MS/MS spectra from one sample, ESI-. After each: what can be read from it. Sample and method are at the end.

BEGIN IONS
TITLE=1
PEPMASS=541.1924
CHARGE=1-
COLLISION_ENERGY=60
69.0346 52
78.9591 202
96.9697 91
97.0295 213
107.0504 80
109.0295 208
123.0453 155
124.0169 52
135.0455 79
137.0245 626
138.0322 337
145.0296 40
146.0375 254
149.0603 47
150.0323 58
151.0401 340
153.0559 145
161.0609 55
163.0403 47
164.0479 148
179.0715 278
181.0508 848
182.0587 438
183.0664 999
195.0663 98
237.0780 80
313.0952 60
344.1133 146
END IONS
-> Composition C25H33O13-; not identified further. (p = 0.98). Eluted at 298 s.
Fragment ions: m/z 69.0346 C4H5O-; m/z 97.0295 C5H5O2-; m/z 107.0504 C7H7O-; m/z 109.0295 C6H5O2-; m/z 123.0453 C7H7O2-; m/z 135.0455 C8H7O2-; m/z 137.0245 C7H5O3-; m/z 138.0322 C7H6O3-•; m/z 146.0375 C9H6O2-•; m/z 149.0603 C9H9O2-; m/z 151.0401 C8H7O3-; m/z 153.0559 C8H9O3-; m/z 161.0609 C10H9O2-; m/z 163.0403 C9H7O3-; m/z 164.0479 C9H8O3-•; m/z 179.0715 C10H11O3-; m/z 181.0508 C9H9O4-; m/z 182.0587 C9H10O4-•; m/z 183.0664 C9H11O4-; m/z 195.0663 C10H11O4-

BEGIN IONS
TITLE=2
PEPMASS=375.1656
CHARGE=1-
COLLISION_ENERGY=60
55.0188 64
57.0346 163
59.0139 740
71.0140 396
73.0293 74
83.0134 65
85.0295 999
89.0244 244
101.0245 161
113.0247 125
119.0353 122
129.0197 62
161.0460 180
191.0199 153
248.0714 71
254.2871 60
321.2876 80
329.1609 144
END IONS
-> Composition C17H27O9-; not identified further. (p = 1.00). Eluted at 299 s.
Fragment ions: m/z 55.0188 C3H3O-; m/z 57.0346 C3H5O-; m/z 59.0139 C2H3O2-; m/z 71.0140 C3H3O2-; m/z 73.0293 C3H5O2-; m/z 83.0134 C4H3O2-; m/z 85.0295 C4H5O2-; m/z 89.0244 C3H5O3-; m/z 101.0245 C4H5O3-; m/z 113.0247 C5H5O3-; m/z 119.0353 C4H7O4-; m/z 129.0197 C5H5O4-; m/z 161.0460 C6H9O5-; m/z 191.0199 C6H7O7-; m/z 329.1609 C16H25O7- (CH2O2 lost)

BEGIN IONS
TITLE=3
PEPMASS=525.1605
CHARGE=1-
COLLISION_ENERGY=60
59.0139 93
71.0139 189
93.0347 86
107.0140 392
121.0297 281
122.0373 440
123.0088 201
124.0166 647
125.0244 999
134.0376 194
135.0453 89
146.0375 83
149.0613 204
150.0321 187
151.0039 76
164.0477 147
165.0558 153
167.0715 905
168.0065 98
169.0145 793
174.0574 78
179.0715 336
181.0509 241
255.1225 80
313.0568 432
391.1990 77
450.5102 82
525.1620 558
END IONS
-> Ion formula probably C24H29O13-. (p = 0.81). Eluted at 300 s.
Fragment ions: m/z 59.0139 C2H3O2-; m/z 71.0139 C3H3O2-; m/z 93.0347 C6H5O-; m/z 121.0297 C7H5O2-; m/z 122.0373 C7H6O2-•; m/z 124.0166 C6H4O3-•; m/z 125.0244 C6H5O3-; m/z 134.0376 C8H6O2-•; m/z 135.0453 C8H7O2-; m/z 149.0613 C9H9O2-; m/z 150.0321 C8H6O3-•; m/z 164.0477 C9H8O3-•; m/z 165.0558 C9H9O3-; m/z 167.0715 C9H11O3-; m/z 169.0145 C7H5O5-; m/z 179.0715 C10H11O3-; m/z 181.0509 C9H9O4-; m/z 313.0568 C13H13O9-; m/z 525.1620 C24H29O13- precursor

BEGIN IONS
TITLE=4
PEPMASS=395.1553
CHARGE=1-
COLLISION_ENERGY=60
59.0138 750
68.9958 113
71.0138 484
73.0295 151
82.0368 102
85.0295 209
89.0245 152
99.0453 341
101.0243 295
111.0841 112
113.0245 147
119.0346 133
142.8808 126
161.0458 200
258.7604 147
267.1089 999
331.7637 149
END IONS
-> Composition C16H27O11-; not identified further. Class: Fatty Acyls. (p = 0.98). Eluted at 302 s.
Fragment ions: m/z 59.0138 C2H3O2-; m/z 71.0138 C3H3O2-; m/z 73.0295 C3H5O2-; m/z 85.0295 C4H5O2-; m/z 89.0245 C3H5O3-; m/z 99.0453 C5H7O2-; m/z 101.0243 C4H5O3-; m/z 113.0245 C5H5O3-; m/z 119.0346 C4H7O4-; m/z 161.0458 C6H9O5-; m/z 267.1089 C10H19O8-

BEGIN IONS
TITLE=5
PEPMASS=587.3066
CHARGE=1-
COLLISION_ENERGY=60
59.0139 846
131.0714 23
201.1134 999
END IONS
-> Ion C29H47O12-; neutral C29H48O12, RDBE 6; structure open. Eluted at 302 s.
Fragment ions: m/z 59.0139 C2H3O2-; m/z 201.1134 C10H17O4-

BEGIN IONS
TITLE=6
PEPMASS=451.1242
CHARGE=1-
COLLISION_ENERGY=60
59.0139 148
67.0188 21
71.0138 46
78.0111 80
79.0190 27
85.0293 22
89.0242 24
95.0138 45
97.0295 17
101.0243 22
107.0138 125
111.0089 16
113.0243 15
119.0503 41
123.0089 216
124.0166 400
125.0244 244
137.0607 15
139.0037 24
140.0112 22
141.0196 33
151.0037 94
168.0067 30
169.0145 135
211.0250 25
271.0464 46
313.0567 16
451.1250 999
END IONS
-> Composition C21H23O11-; not identified further. (p = 1.00). Eluted at 303 s.
Fragment ions: m/z 59.0139 C2H3O2-; m/z 67.0188 C4H3O-; m/z 71.0138 C3H3O2-; m/z 79.0190 C5H3O-; m/z 85.0293 C4H5O2-; m/z 89.0242 C3H5O3-; m/z 95.0138 C5H3O2-; m/z 97.0295 C5H5O2-; m/z 101.0243 C4H5O3-; m/z 119.0503 C8H7O-; m/z 124.0166 C6H4O3-•; m/z 125.0244 C6H5O3-; m/z 141.0196 C6H5O4-; m/z 169.0145 C7H5O5-; m/z 211.0250 C9H7O6-; m/z 271.0464 C11H11O8-; m/z 313.0567 C13H13O9-; m/z 451.1250 C21H23O11- precursor

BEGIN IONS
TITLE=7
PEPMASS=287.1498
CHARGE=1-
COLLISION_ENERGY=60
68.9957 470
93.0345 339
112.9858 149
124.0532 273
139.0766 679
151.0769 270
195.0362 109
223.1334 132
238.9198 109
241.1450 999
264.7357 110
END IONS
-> Composition C14H23O6-; not identified further. (p = 0.95). Eluted at 304 s.
Fragment ions: m/z 93.0345 C6H5O-; m/z 124.0532 C7H8O2-•; m/z 139.0766 C8H11O2-; m/z 151.0769 C9H11O2-; m/z 223.1334 C13H19O3- (CH2O2 + H2O lost); m/z 241.1450 C13H21O4- (CH2O2 lost)

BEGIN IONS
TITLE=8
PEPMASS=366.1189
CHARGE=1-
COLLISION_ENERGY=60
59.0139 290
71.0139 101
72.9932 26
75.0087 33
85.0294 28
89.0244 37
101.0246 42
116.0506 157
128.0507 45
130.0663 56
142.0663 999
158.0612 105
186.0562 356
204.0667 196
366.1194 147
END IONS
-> Ion C17H20NO8-, likely [M-H]- of C17H21NO8; structure open. Class: Indoles and derivatives. (p = 1.00). Eluted at 304 s.
Possible structures for C17H21NO8 [M-H]- (probability): O=C(O)C(Cc1c[nH]c2ccccc12)OC1OC(CO)C(O)C(O)C1O (in silico), p=0.22; O=C(OC1OC(CO)C(O)C(O)C1O)C(O)Cc1cc2ccccc2[nH]1, p=0.05; none of these, p=0.73
Fragment ions: m/z 59.0139 C2H3O2-; m/z 71.0139 C3H3O2-; m/z 101.0246 C4H5O3-; m/z 116.0506 C8H6N-; m/z 128.0507 C9H6N-; m/z 130.0663 C9H8N-; m/z 142.0663 C10H8N-; m/z 158.0612 C10H8NO-; m/z 186.0562 C11H8NO2-; m/z 204.0667 C11H10NO3-; m/z 366.1194 C17H20NO8- precursor

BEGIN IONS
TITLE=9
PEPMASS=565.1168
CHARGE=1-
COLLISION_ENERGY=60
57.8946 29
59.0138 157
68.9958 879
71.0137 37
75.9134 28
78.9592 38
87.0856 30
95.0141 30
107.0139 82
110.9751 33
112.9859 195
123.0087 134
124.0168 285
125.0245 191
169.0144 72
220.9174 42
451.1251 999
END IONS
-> Ion C23H24F3O13-, likely [M+CF3COO]- of C21H24O11; structure open. Another ion of the same compound would help confirm this. (p = 0.93). Eluted at 305 s.
Fragment ions: m/z 59.0138 C2H3O2-; m/z 68.9958 CF3-; m/z 112.9859 C2F3O2-; m/z 124.0168 C6H4O3-•; m/z 125.0245 C6H5O3-; m/z 169.0144 C7H5O5-

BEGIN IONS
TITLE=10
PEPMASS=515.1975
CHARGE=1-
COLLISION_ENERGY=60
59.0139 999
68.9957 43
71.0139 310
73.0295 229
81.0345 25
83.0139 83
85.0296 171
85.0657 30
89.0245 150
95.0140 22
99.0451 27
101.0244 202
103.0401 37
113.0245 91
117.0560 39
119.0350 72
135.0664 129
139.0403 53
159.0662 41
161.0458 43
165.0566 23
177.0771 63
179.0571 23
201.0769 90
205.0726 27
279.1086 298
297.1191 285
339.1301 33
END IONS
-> Composition C20H35O15-; not identified further. (p = 0.99). Eluted at 305 s.
Fragment ions: m/z 59.0139 C2H3O2-; m/z 71.0139 C3H3O2-; m/z 73.0295 C3H5O2-; m/z 83.0139 C4H3O2-; m/z 85.0296 C4H5O2-; m/z 89.0245 C3H5O3-; m/z 101.0244 C4H5O3-; m/z 113.0245 C5H5O3-; m/z 119.0350 C4H7O4-; m/z 135.0664 C5H11O4-; m/z 139.0403 C7H7O3-; m/z 159.0662 C7H11O4-; m/z 161.0458 C6H9O5-; m/z 177.0771 C7H13O5-; m/z 201.0769 C9H13O5-; m/z 279.1086 C11H19O8-; m/z 297.1191 C11H21O9-

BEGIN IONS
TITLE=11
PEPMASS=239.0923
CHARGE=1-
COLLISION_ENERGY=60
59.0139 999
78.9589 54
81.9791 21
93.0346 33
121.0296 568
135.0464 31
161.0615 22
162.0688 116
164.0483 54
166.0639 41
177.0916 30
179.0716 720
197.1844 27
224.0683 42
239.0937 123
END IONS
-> Composition C12H15O5-; not identified further. (p = 1.00). Eluted at 305 s.
Fragment ions: m/z 59.0139 C2H3O2-; m/z 121.0296 C7H5O2-; m/z 162.0688 C10H10O2-•; m/z 179.0716 C10H11O3- (C2H4O2 lost); m/z 239.0937 C12H15O5- precursor

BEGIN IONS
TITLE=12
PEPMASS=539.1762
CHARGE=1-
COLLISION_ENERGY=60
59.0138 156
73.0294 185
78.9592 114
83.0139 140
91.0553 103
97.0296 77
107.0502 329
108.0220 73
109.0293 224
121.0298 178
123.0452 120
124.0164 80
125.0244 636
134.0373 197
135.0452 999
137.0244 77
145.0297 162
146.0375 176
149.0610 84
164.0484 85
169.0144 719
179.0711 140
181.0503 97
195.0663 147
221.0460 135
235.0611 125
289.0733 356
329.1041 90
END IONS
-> Ion C25H31O13-, likely [M-H]- of C25H32O13; structure open. (p = 0.90). Eluted at 306 s.
Fragment ions: m/z 59.0138 C2H3O2-; m/z 73.0294 C3H5O2-; m/z 83.0139 C4H3O2-; m/z 91.0553 C7H7-; m/z 97.0296 C5H5O2-; m/z 107.0502 C7H7O-; m/z 109.0293 C6H5O2-; m/z 121.0298 C7H5O2-; m/z 123.0452 C7H7O2-; m/z 125.0244 C6H5O3-; m/z 134.0373 C8H6O2-•; m/z 135.0452 C8H7O2-; m/z 137.0244 C7H5O3-; m/z 145.0297 C9H5O2-; m/z 146.0375 C9H6O2-•; m/z 149.0610 C9H9O2-; m/z 169.0144 C7H5O5-; m/z 179.0711 C10H11O3-; m/z 181.0503 C9H9O4-; m/z 195.0663 C10H11O4-; m/z 221.0460 C11H9O5-; m/z 235.0611 C12H11O5-; m/z 329.1041 C18H17O6-

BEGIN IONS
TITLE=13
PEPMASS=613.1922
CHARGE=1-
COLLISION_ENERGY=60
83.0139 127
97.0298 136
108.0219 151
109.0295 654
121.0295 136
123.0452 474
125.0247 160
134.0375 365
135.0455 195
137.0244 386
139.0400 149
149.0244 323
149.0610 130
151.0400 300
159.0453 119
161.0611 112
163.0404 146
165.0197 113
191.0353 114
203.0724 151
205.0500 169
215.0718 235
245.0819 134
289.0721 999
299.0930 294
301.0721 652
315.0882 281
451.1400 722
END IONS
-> Ion C31H33O13-, likely [M-H]- of C31H34O13; structure open. (p = 0.99). Eluted at 306 s.
Fragment ions: m/z 83.0139 C4H3O2-; m/z 97.0298 C5H5O2-; m/z 108.0219 C6H4O2-•; m/z 109.0295 C6H5O2-; m/z 121.0295 C7H5O2-; m/z 123.0452 C7H7O2-; m/z 125.0247 C6H5O3-; m/z 134.0375 C8H6O2-•; m/z 135.0455 C8H7O2-; m/z 137.0244 C7H5O3-; m/z 139.0400 C7H7O3-; m/z 149.0244 C8H5O3-; m/z 149.0610 C9H9O2-; m/z 151.0400 C8H7O3-; m/z 159.0453 C10H7O2-; m/z 161.0611 C10H9O2-; m/z 163.0404 C9H7O3-; m/z 165.0197 C8H5O4-; m/z 191.0353 C10H7O4-; m/z 203.0724 C12H11O3-; m/z 205.0500 C11H9O4-; m/z 215.0718 C13H11O3-; m/z 245.0819 C14H13O4-; m/z 289.0721 C15H13O6-; m/z 299.0930 C17H15O5-; m/z 301.0721 C16H13O6-; m/z 315.0882 C17H15O6-; m/z 451.1400 C25H23O8-

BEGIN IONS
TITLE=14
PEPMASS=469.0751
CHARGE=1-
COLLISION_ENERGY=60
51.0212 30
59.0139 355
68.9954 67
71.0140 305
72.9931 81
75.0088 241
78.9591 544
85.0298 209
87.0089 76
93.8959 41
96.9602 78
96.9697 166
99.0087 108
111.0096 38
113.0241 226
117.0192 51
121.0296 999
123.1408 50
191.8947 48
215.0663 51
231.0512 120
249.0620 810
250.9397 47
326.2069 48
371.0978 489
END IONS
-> Level 4: C16H23O14P | [M-H]-. Eluted at 308 s.
Fragment ions: m/z 59.0139 C2H3O2-; m/z 71.0140 C3H3O2-; m/z 72.9931 C2HO3-; m/z 75.0088 C2H3O3-; m/z 78.9591 O3P-; m/z 85.0298 C4H5O2-; m/z 87.0089 C3H3O3-; m/z 96.9697 H2O4P-; m/z 99.0087 C4H3O3-; m/z 113.0241 C5H5O3-; m/z 117.0192 C4H5O4-; m/z 121.0296 C7H5O2-; m/z 231.0512 C9H11O7-; m/z 249.0620 C9H13O8-; m/z 371.0978 C16H19O10- (H3PO4 lost)

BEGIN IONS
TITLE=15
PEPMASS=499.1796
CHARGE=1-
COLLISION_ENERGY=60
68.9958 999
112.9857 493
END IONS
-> Composition C21H32NaO12-; not identified further. Another ion of the same compound would help confirm this. (p = 0.94). Eluted at 309 s.
Fragment ions: m/z 68.9958 CH2NaO2-; m/z 112.9857 C2H2NaO4-

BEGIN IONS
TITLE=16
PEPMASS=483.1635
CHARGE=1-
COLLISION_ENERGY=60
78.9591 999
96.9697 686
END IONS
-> Level 4: C19H33O12P | [M-H]-. Eluted at 310 s.
Fragment ions: m/z 78.9591 O3P-; m/z 96.9697 H2O4P-

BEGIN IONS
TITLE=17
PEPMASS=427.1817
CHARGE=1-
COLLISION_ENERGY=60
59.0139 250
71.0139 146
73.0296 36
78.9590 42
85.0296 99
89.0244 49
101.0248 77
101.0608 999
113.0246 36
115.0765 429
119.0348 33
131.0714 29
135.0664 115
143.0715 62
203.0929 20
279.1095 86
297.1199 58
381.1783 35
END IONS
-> Ion formula probably C17H31O12-. (p = 0.78). Eluted at 311 s.
Fragment ions: m/z 59.0139 C2H3O2-; m/z 71.0139 C3H3O2-; m/z 85.0296 C4H5O2-; m/z 89.0244 C3H5O3-; m/z 101.0248 C4H5O3-; m/z 101.0608 C5H9O2-; m/z 115.0765 C6H11O2-; m/z 135.0664 C5H11O4-; m/z 143.0715 C7H11O3-; m/z 279.1095 C11H19O8-; m/z 297.1199 C11H21O9-

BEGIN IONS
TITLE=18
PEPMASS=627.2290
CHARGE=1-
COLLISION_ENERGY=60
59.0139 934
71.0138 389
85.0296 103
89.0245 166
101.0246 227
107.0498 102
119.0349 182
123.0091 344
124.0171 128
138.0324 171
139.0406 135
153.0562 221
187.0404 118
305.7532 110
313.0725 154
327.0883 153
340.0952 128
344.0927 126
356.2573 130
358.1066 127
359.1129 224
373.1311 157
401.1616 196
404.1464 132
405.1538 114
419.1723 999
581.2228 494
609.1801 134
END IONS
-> Composition C29H39O15-; not identified further. (p = 1.00). Eluted at 312 s.
Fragment ions: m/z 59.0139 C2H3O2-; m/z 71.0138 C3H3O2-; m/z 85.0296 C4H5O2-; m/z 89.0245 C3H5O3-; m/z 101.0246 C4H5O3-; m/z 107.0498 C7H7O-; m/z 119.0349 C4H7O4-; m/z 124.0171 C6H4O3-•; m/z 138.0324 C7H6O3-•; m/z 139.0406 C7H7O3-; m/z 153.0562 C8H9O3-; m/z 187.0404 C11H7O3-; m/z 313.0725 C17H13O6-; m/z 327.0883 C18H15O6-; m/z 340.0952 C19H16O6-•; m/z 358.1066 C19H18O7-•; m/z 359.1129 C19H19O7-; m/z 401.1616 C22H25O7-; m/z 419.1723 C22H27O8-; m/z 581.2228 C28H37O13- (CH2O2 lost)

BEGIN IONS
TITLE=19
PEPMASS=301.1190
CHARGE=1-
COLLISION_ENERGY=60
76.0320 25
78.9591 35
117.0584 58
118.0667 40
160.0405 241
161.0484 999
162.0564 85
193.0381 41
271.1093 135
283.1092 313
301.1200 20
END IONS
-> Ion formula probably C16H17N2O4-. (p = 0.60). Eluted at 312 s.
Possible structures for C16H18N2O4 [M-H]- (probability): Cc1ncc(CO)c(C2NCCc3cc(O)c(O)cc32)c1O, p=0.16; none of these, p=0.84
Fragment ions: m/z 160.0405 C9H6NO2-; m/z 161.0484 C9H7NO2-•; m/z 162.0564 C9H8NO2-; m/z 271.1093 C15H15N2O3- (CH2O lost); m/z 283.1092 C16H15N2O3- (H2O lost); m/z 301.1200 C16H17N2O4- precursor

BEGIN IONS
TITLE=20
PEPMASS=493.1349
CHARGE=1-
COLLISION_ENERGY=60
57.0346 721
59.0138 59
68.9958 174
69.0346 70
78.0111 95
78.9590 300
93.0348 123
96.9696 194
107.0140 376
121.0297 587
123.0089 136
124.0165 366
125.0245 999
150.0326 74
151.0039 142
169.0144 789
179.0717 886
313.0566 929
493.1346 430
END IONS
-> Composition C23H25O12-; not identified further. Class: Organooxygen compounds. (p = 0.99). Eluted at 314 s.
Fragment ions: m/z 57.0346 C3H5O-; m/z 59.0138 C2H3O2-; m/z 69.0346 C4H5O-; m/z 93.0348 C6H5O-; m/z 121.0297 C7H5O2-; m/z 124.0165 C6H4O3-•; m/z 125.0245 C6H5O3-; m/z 169.0144 C7H5O5-; m/z 179.0717 C10H11O3-; m/z 313.0566 C13H13O9-; m/z 493.1346 C23H25O12- precursor

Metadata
Source: Quercus ilex
Instrument: Thermo Q Exactive Orbitrap
Method: negative mode
Material: leaf
Time: day 12
Treatment: control (watered, not inoculated)
This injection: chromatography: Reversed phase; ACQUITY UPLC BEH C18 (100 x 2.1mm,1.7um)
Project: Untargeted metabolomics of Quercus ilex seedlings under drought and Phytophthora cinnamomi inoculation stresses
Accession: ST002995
